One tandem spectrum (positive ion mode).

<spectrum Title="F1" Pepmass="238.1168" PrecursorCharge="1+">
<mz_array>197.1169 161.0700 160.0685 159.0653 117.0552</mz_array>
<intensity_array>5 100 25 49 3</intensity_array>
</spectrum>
Not annotated. RT 4.9 min.

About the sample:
Source given for the study: environmental samples
Instrument: Q Exactive
Setting: surface seawater, pier
Method: acidic mobile phase
Material: seawater dissolved organic matter
Data set: 2D-DOM I
